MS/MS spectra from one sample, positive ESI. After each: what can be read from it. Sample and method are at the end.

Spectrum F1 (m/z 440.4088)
62.060 3
85.064 4
102.091 8 C5H12NO+
123.117 4
283.263 45 C18H35O2+
300.289 13 C18H38NO2+
340.320 100 C21H42NO2+
440.409 17 C27H54NO3+ precursor
ID: C27H54NO3+; most likely C27H53NO3 as [M+H]+. No structure assigned. Class: Fatty Acyls. Estimated probability 0.98. Retention time: 17.8 min.
Structure candidates for C27H53NO3 [M+H]+, most likely first: CCCCCCCCCCCCCCCC(=O)OCCN1C(C)(C)CC(O)CC1(C)C (in silico) (0.20); something else (0.80)

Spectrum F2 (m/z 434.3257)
93.070 2
112.112 100 C7H14N+
177.127 4 C12H17O+
284.222 2
398.305 8 C26H40NO2+ (2 H2O lost)
416.315 22 C26H42NO3+ (H2O lost)
434.326 35 C26H44NO4+ precursor
ID: Ion formula C26H44NO4+; adduct and structure open. Estimated probability 1.00. Retention time: 17.8 min.

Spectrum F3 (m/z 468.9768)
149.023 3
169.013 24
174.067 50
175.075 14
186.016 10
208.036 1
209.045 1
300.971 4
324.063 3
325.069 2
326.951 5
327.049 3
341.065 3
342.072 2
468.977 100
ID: No confident match or formula. Retention time: 17.7 min.

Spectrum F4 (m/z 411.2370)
83.049 100 C5H7O+
91.054 4
93.070 8 C7H9+
95.049 10 C6H7O+
95.085 6 C7H11+
105.070 4 C8H9+
107.086 4 C8H11+
109.101 8 C8H13+
119.085 5 C9H11+
121.101 5 C9H13+
125.096 5 C8H13O+
143.086 6 C11H11+
145.101 46 C11H13+
147.081 4 C10H11O+
157.101 4 C12H13+
159.116 19 C12H15+
163.076 4
169.101 5 C13H13+
174.128 4
183.117 6 C14H15+
187.112 9 C13H15O+
205.122 31 C13H17O2+
ID: C22H35O7+; most likely C22H34O7 as [M+H]+. No structure assigned. Estimated probability 0.93. Retention time: 16.4 min.

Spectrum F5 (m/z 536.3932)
98.096 6 C6H12N+
205.158 4 C14H21O+
280.189 2
482.361 35 C31H48NO3+ (3 H2O lost)
500.372 100 C31H50NO4+ (2 H2O lost)
518.382 67 C31H52NO5+ (H2O lost)
536.393 24 C31H54NO6+ precursor
ID: Ion formula C31H54NO6+; adduct and structure open. Estimated probability 0.99. Retention time: 14.2 min.

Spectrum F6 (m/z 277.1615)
83.085 6 C6H11+
97.101 4 C7H13+
149.042 7 C9H9S+
151.057 5 C9H11S+
161.042 6 C10H9S+
163.058 6 C10H11S+
165.073 5 C10H13S+
167.052 7 C9H11OS+
175.057 11 C11H11S+
177.073 5 C11H13S+
181.068 6 C10H13OS+ (C7H12 lost)
185.131 3 C14H17+ (C3H8OS lost)
189.073 27 C12H13S+ (C5H12O lost)
191.088 7 C12H15S+ (C5H10O lost)
203.089 26 C13H15S+ (C4H10O lost)
217.105 11 C14H17S+ (C3H8O lost)
226.171 4 C17H22+•
227.179 3 C17H23+ (H2OS lost)
231.120 4 C15H19S+ (C2H6O lost)
259.152 5 C17H23S+ (H2O lost)
260.159 4 C17H24S+•
277.161 100 C17H25OS+ precursor
ID: Ion formula C17H25OS+; adduct and structure open. Estimated probability 0.91. Retention time: 17.3 min.

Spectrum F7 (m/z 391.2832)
72.080 3
81.069 4
85.116 4
86.112 3
95.085 7 C7H11+
103.031 3
109.100 6 C8H13+
119.084 6 C9H11+
121.100 6 C9H13+
133.101 3
149.023 100 C8H5O3+
160.037 3
161.131 5
163.110 3
171.116 4
175.110 3
211.862 3
249.005 3
249.161 3
307.167 4
327.230 4
349.223 3
ID: Ion formula C24H39O4+; adduct and structure open. Estimated probability 0.99. Retention time: 17.1 min.
Structure candidates for C24H40O5 [M+H-H2O]+, most likely first: Butaprost, CCCC1(C(O)CC=CC2C(O)CC(=O)C2CCCCCCC(=O)OC)CCC1 (0.25); something else (0.75)

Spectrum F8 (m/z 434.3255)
112.112 100 C7H14N+
177.127 3
284.222 3
398.304 7 C26H40NO2+ (2 H2O lost)
416.315 23 C26H42NO3+ (H2O lost)
434.326 37 C26H44NO4+ precursor
ID: Ion formula C26H44NO4+; adduct and structure open. Class: Steroids and steroid derivatives. Estimated probability 1.00. Retention time: 14.8 min.

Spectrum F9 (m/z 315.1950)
119.085 11 C9H11+
121.101 10 C9H13+
129.054 12 C6H9O3+
145.101 13 C11H13+
159.115 11
161.095 12 C11H13O+
171.116 11 C13H15+
187.111 13 C13H15O+
199.111 12 C14H15O+
213.126 13 C15H17O+
223.148 10 C17H19+ (C3H8O3 lost)
227.141 13 C16H19O+ (C4H8O2 lost)
241.121 11 C16H17O2+ (C4H10O lost)
251.179 11 C19H23+ (CH2O2 + H2O lost)
255.137 16 C17H19O2+ (C3H8O lost)
255.174 14 C18H23O+ (C2H4O2 lost)
269.152 11 C18H21O2+ (C2H6O lost)
269.191 23
287.107 15
297.148 11
297.184 40 C20H25O2+ (H2O lost)
315.194 100 C20H27O3+ precursor
ID: Ion formula C20H27O3+; adduct and structure open. Estimated probability 1.00. Retention time: 16.3 min.

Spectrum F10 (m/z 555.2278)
72.080 43 C4H10N+
107.049 40 C7H7O+
111.026 18 C6H7S+
128.053 20 C6H10NS+
149.023 26 C8H5O3+
153.066 34 C7H9N2O2+
173.009 38 C7H9OS2+
178.122 48 C11H16NO+
180.138 100 C11H18NO+
185.038 15
193.049 16 C10H9O4+
206.117 50 C12H16NO2+
207.066 14 C12H7N4+
207.112 18 C11H15N2O2+
212.110 48 C11H18NOS+
214.035 14
222.123 14 C11H16N3O2+
239.084 16
240.105 23 C12H18NO2S+
244.082 84 C11H18NOS2+
278.114 30
285.109 35 C13H21N2OS2+
ID: C25H39N4O6S2+; most likely C25H38N4O6S2 as [M+H]+. No structure assigned. Class: Peptidomimetics. Estimated probability 0.92. Retention time: 14.5 min.

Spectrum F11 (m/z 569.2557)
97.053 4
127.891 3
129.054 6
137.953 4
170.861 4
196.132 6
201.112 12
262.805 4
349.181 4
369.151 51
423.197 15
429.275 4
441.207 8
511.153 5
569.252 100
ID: No confident match or formula. Retention time: 15.1 min.

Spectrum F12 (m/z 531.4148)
70.065 27 C4H8N+
81.070 10 C6H9+
88.075 10 C4H10NO+
95.085 18 C7H11+
107.085 11 C8H11+
109.101 16 C8H13+
112.076 13 C6H10NO+
114.091 34 C6H12NO+
121.065 9 C8H9O+
121.101 7 C9H13+
123.117 9 C9H15+
130.086 16 C6H12NO2+
135.117 16 C10H15+
137.096 9 C9H13O+
137.132 12 C10H17+
147.112 100 C6H15N2O2+
149.132 14 C11H17+
191.103 16 C7H15N2O4+
197.166 19
215.176 20
426.960 6
443.511 6
ID: Ion formula C32H55N2O4+; adduct and structure open. Class: Prenol lipids. Estimated probability 0.95. Retention time: 16.3 min.

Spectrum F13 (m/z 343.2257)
81.069 8 C6H9+
107.085 3 C8H11+
109.100 3 C8H13+
121.100 2 C9H13+
133.101 7 C10H13+
147.116 3 C11H15+
149.022 3 C8H5O3+
159.116 4 C12H15+
161.095 3 C11H13O+
173.096 3 C12H13O+
187.111 2 C13H15O+
189.127 3 C13H17O+
201.125 3
207.137 5 C13H19O2+
251.144 2
251.179 3 C19H23+ (C3H8O3 lost)
269.153 3 C18H21O2+ (C4H10O lost)
281.099 4
297.754 3
325.214 7 C22H29O2+ (H2O lost)
325.253 2
343.226 100 C22H31O3+ precursor
ID: Ion formula C22H31O3+; adduct and structure open. Estimated probability 0.99. Retention time: 18.0 min.

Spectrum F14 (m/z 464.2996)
106.050 47 C3H8NO3+
107.085 39 C8H11+
109.101 84 C8H13+
121.101 62 C9H13+
133.101 37 C10H13+
135.080 24 C9H11O+
135.117 100 C10H15+
145.101 38 C11H13+
147.116 42 C11H15+
150.127 24 C10H16N+
151.112 95 C10H15O+
159.117 60 C12H15+
161.133 28 C12H17+
163.112 25 C11H15O+
171.117 44 C13H15+
173.132 33 C13H17+
177.127 22 C12H17O+
185.132 43 C14H17+
214.143 60 C11H20NO3+
240.158 29 C13H22NO3+
241.195 42 C18H25+
364.248 22 C21H34NO4+
ID: Ion formula C26H42NO6+; adduct and structure open. Estimated probability 1.00. Retention time: 16.1 min.

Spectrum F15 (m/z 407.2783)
81.069 37 C6H9+
93.069 20 C7H9+
95.049 72 C6H7O+
95.085 16 C7H11+
105.069 15 C8H9+
107.085 23 C8H11+
109.064 35 C7H9O+
109.101 38 C8H13+
119.085 16 C9H11+
121.101 35 C9H13+
123.116 73 C9H15+
133.101 22 C10H13+
135.117 36 C10H15+
145.101 51 C11H13+
151.111 100 C10H15O+
159.116 31 C12H15+
163.111 11 C11H15O+
186.221 34
187.110 11 C13H15O+
193.159 20 C13H21O+
205.122 48 C13H17O2+
235.204 12
ID: Ion formula C24H39O5+; adduct and structure open. Estimated probability 1.00. Retention time: 16.2 min.

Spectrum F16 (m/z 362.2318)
88.039 5 C3H6NO2+
91.054 6 C7H7+
105.070 4 C8H9+
129.069 9 C10H9+
132.080 3
133.064 4 C9H9O+
135.116 4 C10H15+
146.096 3
157.065 3
165.127 3
174.091 43 C11H12NO+
175.075 7 C11H11O2+
192.101 100 C11H14NO2+
210.112 83 C11H16NO3+
344.221 10 C21H30NO3+ (H2O lost)
362.235 3 C21H32NO4+ precursor
ID: C21H32NO4+; most likely C21H31NO4 as [M+H]+. No structure assigned. Estimated probability 0.72. Retention time: 15.3 min.

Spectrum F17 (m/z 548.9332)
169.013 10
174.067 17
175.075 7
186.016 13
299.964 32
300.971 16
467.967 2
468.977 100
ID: No annotation. Retention time: 16.6 min.

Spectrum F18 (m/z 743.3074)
68.945 2
195.062 43 C8H12NaO4+
209.078 21 C9H14NaO4+
213.073 18 C8H14NaO5+
281.099 100 C12H18NaO6+
283.879 2
288.928 2
295.115 57 C13H20NaO6+
299.110 33 C12H20NaO7+
322.758 2
367.136 54 C16H24NaO8+
381.152 46
385.146 26 C16H26NaO9+
453.172 16 C20H30NaO10+
467.188 24
471.184 10
553.223 8 C25H38NaO12+
557.218 3
ID: C33H52NaO17+; most likely C33H52O17 as [M+Na]+. No structure assigned. Estimated probability 0.99. Retention time: 17.7 min.
Structure candidates for C33H52O17 [M+Na]+, most likely first: COC(=O)CC(C)OC(=O)CC(C)OC(=O)CC(C)OC(=O)CC(C)OC(=O)CC(C)OC(=O)CC(C)OC(=O)CC(C)OC(=O)CC(C)O (in silico) (0.16); something else (0.84)

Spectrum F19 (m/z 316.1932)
57.070 5 C4H9+
85.065 2
102.091 3
127.057 5 C7H11S+
135.116 7 C10H15+
138.128 2
157.104 7 C9H17S+
169.104 100 C10H17S+
181.122 4
186.131 26 C10H20NS+
187.114 3
197.099 3
215.110 98 C11H19O2S+
232.136 13 C11H22NO2S+ (C5H8O lost)
285.077 2
316.191 3 C16H30NO3S+ precursor
ID: C16H30NO3S+; most likely C16H29NO3S as [M+H]+. No structure assigned. Estimated probability 0.93. Retention time: 17.3 min.

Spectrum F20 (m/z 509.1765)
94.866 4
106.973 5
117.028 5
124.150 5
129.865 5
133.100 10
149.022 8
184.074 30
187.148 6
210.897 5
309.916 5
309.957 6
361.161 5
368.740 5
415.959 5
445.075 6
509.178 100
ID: Unknown. Retention time: 17.4 min.

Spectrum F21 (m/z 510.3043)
93.069 37 C7H9+
95.085 27 C7H11+
107.085 40 C8H11+
119.085 29 C9H11+
121.064 100 C8H9O+
133.101 37 C10H13+
135.080 54 C9H11O+
135.116 23 C10H15+
145.101 26 C11H13+
147.117 28 C11H15+
153.091 69 C9H13O2+
159.116 35 C12H15+
163.075 32 C10H11O2+
185.132 24 C14H17+
187.112 35 C13H15O+
205.122 49 C13H17O2+
225.127 22 C16H17O+
231.138 22 C15H19O2+
438.263 24 C27H36NO4+ (H8O4 lost)
456.273 47 C27H38NO5+ (3 H2O lost)
474.285 63 C27H40NO6+ (2 H2O lost)
492.295 53 C27H42NO7+ (H2O lost)
ID: Ion formula C27H44NO8+; adduct and structure open. Estimated probability 1.00. Retention time: 14.2 min.

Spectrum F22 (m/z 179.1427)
57.033 4 C3H5O+
69.070 2 C5H9+
73.065 1 C4H9O+
83.085 1 C6H11+ (C6H8O lost)
93.070 1 C7H9+ (C5H10O lost)
95.085 1 C7H11+ (C5H8O lost)
105.069 1 C8H9+ (C4H10O lost)
107.085 5 C8H11+ (C4H8O lost)
109.065 3 C7H9O+ (C5H10 lost)
109.101 2 C8H13+ (C4H6O lost)
119.085 2 C9H11+ (C3H8O lost)
121.101 11 C9H13+ (C3H6O lost)
123.080 10 C8H11O+ (C4H8 lost)
123.117 7 C9H15+ (C3H4O lost)
133.101 2 C10H13+ (C2H6O lost)
135.116 1 C10H15+ (C2H4O lost)
137.096 5 C9H13O+ (C3H6 lost)
137.132 1 C10H17+ (C2H2O lost)
151.112 1 C10H15O+ (C2H4 lost)
151.148 1 C11H19+ (CO lost)
161.132 2 C12H17+ (H2O lost)
179.143 100 C12H19O+ precursor
ID: C12H19O+; most likely C12H18O as [M+H]+. No structure assigned. Estimated probability 0.77. Retention time: 17.2 min.

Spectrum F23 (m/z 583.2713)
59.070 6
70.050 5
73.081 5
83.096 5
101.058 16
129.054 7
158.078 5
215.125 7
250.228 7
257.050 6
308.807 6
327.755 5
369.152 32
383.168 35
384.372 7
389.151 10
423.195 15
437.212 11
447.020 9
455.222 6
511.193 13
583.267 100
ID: No confident match or formula. Retention time: 17.3 min.

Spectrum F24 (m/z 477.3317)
96.080 3
100.039 7 C4H6NO2+
100.112 23 C6H14N+
117.138 14 C6H17N2+
149.059 4
163.112 11 C11H15O+
182.117 33 C10H16NO2+
199.144 100 C10H19N2O2+
200.128 27 C10H18NO3+
217.154 44 C10H21N2O3+
219.174 13 C15H23O+
248.164 38 C15H22NO2+
265.190 6 C15H25N2O2+
304.227 45 C19H30NO2+
321.253 30 C19H33N2O2+
347.196 43 C19H27N2O4+
360.289 4
361.103 4
365.205 4 C19H29N2O5+
377.316 3
403.259 37 C23H35N2O4+ (C4H10O lost)
421.267 4 C23H37N2O5+ (C4H8 lost)
ID: C27H45N2O5+; most likely C27H44N2O5 as [M+H]+. No structure assigned. Estimated probability 0.99. Retention time: 16.0 min.
Structure candidates for C27H44N2O5 [M+H]+, most likely first: CC(C)(C)c1cc(CCC(=O)NCCCCCCNC(=O)CCC(=O)O)cc(C(C)(C)C)c1O (in silico) (0.21); something else (0.79)

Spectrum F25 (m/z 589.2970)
98.933 1
112.898 1
141.847 1
151.194 1
189.833 1
251.115 1
253.104 2 C11H18NaO5+
305.136 2 C15H22NaO5+
307.150 4 C15H24NaO5+
325.159 3
359.182 10 C19H28NaO5+
367.172 6 C17H28NaO7+
449.208 2
459.235 12
474.475 1
498.365 1
501.280 7 C27H42NaO7+ (C3H4O3 lost)
527.297 17 C29H44NaO7+ (CH2O3 lost)
529.273 3
545.302 4
582.427 1
589.297 100 C30H46NaO10+ precursor
ID: C30H46NaO10+; most likely C30H46O10 as [M+Na]+. No structure assigned. Estimated probability 0.97. Retention time: 17.6 min.

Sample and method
Source given for the study: environmental samples
MS platform: Q Exactive
Preparation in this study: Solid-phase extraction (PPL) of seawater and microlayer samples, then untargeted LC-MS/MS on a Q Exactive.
Material: dissolved organic matter
Extract: solid-phase extraction (PPL)
Setting: seaspray mesocosm
Data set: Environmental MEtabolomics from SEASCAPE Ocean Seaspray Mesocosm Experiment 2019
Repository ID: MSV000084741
